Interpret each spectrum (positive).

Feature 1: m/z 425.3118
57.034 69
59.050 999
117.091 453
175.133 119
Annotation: Neutral formula C21H44O8 ([M+H]+); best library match PPG (7), SMILES CC(O)COC(C)COC(C)COC(C)COC(C)COC(C)COC(C)CO. tR 6.2 min.
Annotated peaks: 57.034: C3H5O+; 59.050: C3H7O+; 117.091: C6H13O2+; 175.133: C9H19O3+

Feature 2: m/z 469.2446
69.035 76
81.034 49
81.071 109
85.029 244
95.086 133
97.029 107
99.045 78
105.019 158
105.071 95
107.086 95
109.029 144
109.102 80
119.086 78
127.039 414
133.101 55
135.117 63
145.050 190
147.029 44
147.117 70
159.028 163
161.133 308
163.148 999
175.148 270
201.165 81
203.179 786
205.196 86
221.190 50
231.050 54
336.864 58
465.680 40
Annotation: The ion is C24H37O9+. Estimated probability 0.99. tR 6.1 min.
Annotated peaks: 69.035: C4H5O+; 81.034: C5H5O+; 81.071: C6H9+; 85.029: C4H5O2+; 95.086: C7H11+; 97.029: C5H5O2+; 99.045: C5H7O2+; 105.019: C3H5O4+; 105.071: C8H9+; 107.086: C8H11+; 109.029: C6H5O2+; 109.102: C8H13+; 119.086: C9H11+; 133.101: C10H13+; 135.117: C10H15+; 145.050: C6H9O4+; 147.029: C5H7O5+; 147.117: C11H15+; 159.028: C6H7O5+; 161.133: C12H17+; 163.148: C12H19+; 175.148: C13H19+; 201.165: C15H21+; 203.179: C15H23+; 205.196: C15H25+; 221.190: C15H25O+; 231.050: C9H11O7+

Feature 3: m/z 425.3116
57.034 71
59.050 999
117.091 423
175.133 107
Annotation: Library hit: PPG (7); C21H44O8; [M+H]+; O(CC(C)OCC(C)OCC(C)OCC(C)OCC(C)OCC(C)O)C(C)CO. (Organic oxygen compounds / Organooxygen compounds). tR 6.2 min.
Annotated peaks: 57.034: C3H5O+; 59.050: C3H7O+; 117.091: C6H13O2+; 175.133: C9H19O3+

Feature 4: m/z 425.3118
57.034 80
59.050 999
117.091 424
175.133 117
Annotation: Putatively PPG (7) (C21H44O8, [M+H]+): CC(O)COC(C)COC(C)COC(C)COC(C)COC(C)COC(C)CO. tR 6.2 min.
Annotated peaks: 57.034: C3H5O+; 59.050: C3H7O+; 117.091: C6H13O2+; 175.133: C9H19O3+

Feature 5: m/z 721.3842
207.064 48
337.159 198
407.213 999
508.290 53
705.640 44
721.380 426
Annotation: Unknown. tR 6.2 min.

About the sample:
Organism or sample type: Dischidia major
Instrument: Orbitrap Fusion
Sample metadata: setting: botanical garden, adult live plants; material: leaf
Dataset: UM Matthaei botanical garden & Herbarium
